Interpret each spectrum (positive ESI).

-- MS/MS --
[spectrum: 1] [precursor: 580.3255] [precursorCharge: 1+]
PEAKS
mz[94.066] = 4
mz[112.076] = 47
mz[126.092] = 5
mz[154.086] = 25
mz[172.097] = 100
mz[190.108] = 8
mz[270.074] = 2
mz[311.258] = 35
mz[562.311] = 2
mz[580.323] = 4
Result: Composition C27H51NO10P+; not identified further. Likely class: Glycerophospholipids. It comes off at 5.4 min.
Peaks: 112.076 C6H10NO+ | 126.092 C7H12NO+ | 154.086 C8H12NO2+ | 172.097 C8H14NO3+ | 190.108 C8H16NO4+ | 580.323 precursor

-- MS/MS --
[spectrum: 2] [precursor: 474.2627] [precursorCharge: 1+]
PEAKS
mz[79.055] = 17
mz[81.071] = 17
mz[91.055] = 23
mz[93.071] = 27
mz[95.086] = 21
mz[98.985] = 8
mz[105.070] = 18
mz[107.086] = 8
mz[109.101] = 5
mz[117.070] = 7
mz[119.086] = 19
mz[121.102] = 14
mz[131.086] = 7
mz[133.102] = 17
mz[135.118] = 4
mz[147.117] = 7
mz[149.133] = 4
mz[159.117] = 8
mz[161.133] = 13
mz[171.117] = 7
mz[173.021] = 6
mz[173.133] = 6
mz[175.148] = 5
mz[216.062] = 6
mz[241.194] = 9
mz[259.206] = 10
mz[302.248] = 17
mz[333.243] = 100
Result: Lipid: LPE 18:4 (C23H40NO7P, [M+H]+). It comes off at 5.0 min.
Peaks: 79.055 C6H7+ | 81.071 C6H9+ | 91.055 C7H7+ | 93.071 C7H9+ | 95.086 C7H11+ | 98.985 H4O4P+ | 105.070 C8H9+ | 107.086 C8H11+ | 109.101 C8H13+ | 117.070 C9H9+ | 119.086 C9H11+ | 121.102 C9H13+ | 131.086 C10H11+ | 133.102 C10H13+ | 135.118 C10H15+ | 147.117 C11H15+ | 159.117 C12H15+ | 161.133 C12H17+ | 171.117 C13H15+ | 173.021 C3H10O6P+ | 173.133 C13H17+ | 259.206 C18H27O+ | 302.248 C20H32NO+ | 333.243 C21H33O3+

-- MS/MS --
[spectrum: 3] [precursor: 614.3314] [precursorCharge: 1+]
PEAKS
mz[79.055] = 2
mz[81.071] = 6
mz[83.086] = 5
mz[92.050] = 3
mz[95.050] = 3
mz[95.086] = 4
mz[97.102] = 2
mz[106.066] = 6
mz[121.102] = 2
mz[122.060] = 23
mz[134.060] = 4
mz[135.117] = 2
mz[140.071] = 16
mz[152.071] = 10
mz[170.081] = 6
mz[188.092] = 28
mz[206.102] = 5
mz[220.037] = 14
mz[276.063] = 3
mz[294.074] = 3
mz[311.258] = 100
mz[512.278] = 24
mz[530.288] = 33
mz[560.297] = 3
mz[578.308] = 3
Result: Likely formula C27H52NO12P ([M+H]+, ion C27H53NO12P+). Likely class: Glycerophospholipids. It comes off at 5.1 min.
Peaks: 81.071 C6H9+ | 83.086 C6H11+ | 95.086 C7H11+ | 106.066 C7H8N+ | 122.060 C7H8NO+ | 134.060 C8H8NO+ | 140.071 C7H10NO2+ | 152.071 C8H10NO2+ | 170.081 C8H12NO3+ | 188.092 C8H14NO4+ | 206.102 C8H16NO5+ | 220.037 C7H11NO5P+ | 311.258 C19H35O3+ | 512.278 C26H43NO7P+
Ranked candidates for C27H52NO12P [M+H]+: CCCCCCC=CCCCCCCCC(=O)OCC(O)COP(=O)(O)OCCNCC1(O)OCC(O)C(O)C1O (in silico), p=0.13 | CCCCCCC=CCCCCCCCC(=O)OC(CO)COP(=O)(O)OCCNCC1(O)OCC(O)C(O)C1O (in silico), p=0.06 | not listed, p=0.81

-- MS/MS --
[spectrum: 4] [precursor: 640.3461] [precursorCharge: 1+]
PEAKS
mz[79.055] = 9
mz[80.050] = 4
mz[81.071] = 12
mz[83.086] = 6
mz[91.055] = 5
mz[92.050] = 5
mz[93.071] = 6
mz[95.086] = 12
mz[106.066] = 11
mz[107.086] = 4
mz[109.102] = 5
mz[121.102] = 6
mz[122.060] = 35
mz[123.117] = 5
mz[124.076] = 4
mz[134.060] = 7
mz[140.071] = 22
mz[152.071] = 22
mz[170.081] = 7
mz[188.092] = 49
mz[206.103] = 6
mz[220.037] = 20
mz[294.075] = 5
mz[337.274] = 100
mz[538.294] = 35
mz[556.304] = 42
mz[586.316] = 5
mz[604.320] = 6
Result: Likely formula C29H54NO12P ([M+H]+, ion C29H55NO12P+). It comes off at 5.3 min.
Peaks: 79.055 C6H7+ | 80.050 C5H6N+ | 81.071 C6H9+ | 83.086 C6H11+ | 91.055 C7H7+ | 92.050 C6H6N+ | 93.071 C7H9+ | 95.086 C7H11+ | 106.066 C7H8N+ | 107.086 C8H11+ | 109.102 C8H13+ | 121.102 C9H13+ | 122.060 C7H8NO+ | 123.117 C9H15+ | 134.060 C8H8NO+ | 140.071 C7H10NO2+ | 152.071 C8H10NO2+ | 170.081 C8H12NO3+ | 188.092 C8H14NO4+ | 206.103 C8H16NO5+ | 220.037 C7H11NO5P+ | 294.075 C10H17NO7P+ | 337.274 C21H37O3+ | 538.294 C28H45NO7P+ | 586.316 C29H49NO9P+ (3 H2O lost)
Ranked candidates for C29H54NO12P [M+H]+: CCCCCC=CCC=CCCCCCCCC(=O)OCC(O)COP(=O)(O)OCCNCC1(O)OCC(O)C(O)C1O, p=0.39 | CCCCCC=CCC=CCCCCCCCC(=O)OC(CO)COP(=O)(O)OCCNCC1(O)OCC(O)C(O)C1O, p=0.27 | Hexosyl LPE 18:2, CCCCCC=CCC=CCCCCCCCC(=O)OC(CO)COP(=O)(O)OCCNC1OC(CO)C(O)C(O)C1O, p=0.06 | not listed, p=0.28

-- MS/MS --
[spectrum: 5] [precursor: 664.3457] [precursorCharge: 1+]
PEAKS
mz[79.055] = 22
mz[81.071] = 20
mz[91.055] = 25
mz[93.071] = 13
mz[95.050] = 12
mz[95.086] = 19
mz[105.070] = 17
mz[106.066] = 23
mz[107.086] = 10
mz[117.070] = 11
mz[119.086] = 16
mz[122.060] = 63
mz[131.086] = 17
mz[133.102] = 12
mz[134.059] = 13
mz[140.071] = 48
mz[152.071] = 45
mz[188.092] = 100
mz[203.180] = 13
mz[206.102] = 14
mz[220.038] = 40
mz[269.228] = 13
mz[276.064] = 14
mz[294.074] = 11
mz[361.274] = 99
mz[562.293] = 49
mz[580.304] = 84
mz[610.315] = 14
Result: Likely formula C31H54NO12P ([M+H]+, ion C31H55NO12P+). It comes off at 5.3 min.
Peaks: 79.055 C6H7+ | 81.071 C6H9+ | 91.055 C7H7+ | 93.071 C7H9+ | 95.050 C6H7O+ | 95.086 C7H11+ | 105.070 C8H9+ | 106.066 C7H8N+ | 107.086 C8H11+ | 117.070 C9H9+ | 119.086 C9H11+ | 122.060 C7H8NO+ | 131.086 C10H11+ | 133.102 C10H13+ | 140.071 C7H10NO2+ | 152.071 C8H10NO2+ | 188.092 C8H14NO4+ | 203.180 C15H23+ | 220.038 C7H11NO5P+ | 269.228 C20H29+ | 276.064 C10H15NO6P+ | 294.074 C14H14O7+• | 361.274 C23H37O3+ | 580.304 C30H47NO8P+ (CH8O4 lost) | 610.315 C31H49NO9P+ (3 H2O lost)
Ranked candidates for C31H54NO12P [M+H]+: CCCCCC=CCC=CCC=CCC=CCCCC(=O)OC(CO)COP(=O)(O)OCCNCC1(O)OCC(O)C(O)C1O (in silico), p=0.14 | CCCCCC=CCC=CCC=CCC=CCCCC(=O)OCC(O)COP(=O)(O)OCCNCC1(O)OCC(O)C(O)C1O (in silico), p=0.08 | not listed, p=0.78

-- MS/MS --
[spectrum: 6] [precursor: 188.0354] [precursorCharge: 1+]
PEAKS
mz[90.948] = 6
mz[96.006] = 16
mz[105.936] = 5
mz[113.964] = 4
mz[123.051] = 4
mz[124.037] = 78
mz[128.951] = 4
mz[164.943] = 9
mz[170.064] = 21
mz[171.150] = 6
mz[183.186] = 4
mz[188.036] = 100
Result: Methionine sulfoxide, C[S+]([O-])CCC(N)C(=O)O; C5H11NO3S, [M+Na]+. No standard was run. Likely class: Carboxylic acids and derivatives. It comes off at 0.6 min.
Peaks: 96.006 C2H3NNaO2+ (C3H8OS lost) | 124.037 C4H7NNaO2+ (CH4OS lost) | 188.036 precursor
Ranked candidates for C5H11NO3S [M+Na]+: Methionine sulfoxide, C[S+]([O-])CCC(N)C(=O)O, p=0.91 | not listed, p=0.09

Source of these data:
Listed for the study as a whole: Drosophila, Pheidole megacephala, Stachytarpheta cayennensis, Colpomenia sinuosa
Acquired on: Q Exactive
Preparation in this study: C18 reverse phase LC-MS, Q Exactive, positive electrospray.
Sample metadata: method: C18 reverse phase, positive mode, Q Exactive; extract: methanol-water (4:1); latitude and longitude as deposited: 21.62 N, 158.02 W; material: insect
Study: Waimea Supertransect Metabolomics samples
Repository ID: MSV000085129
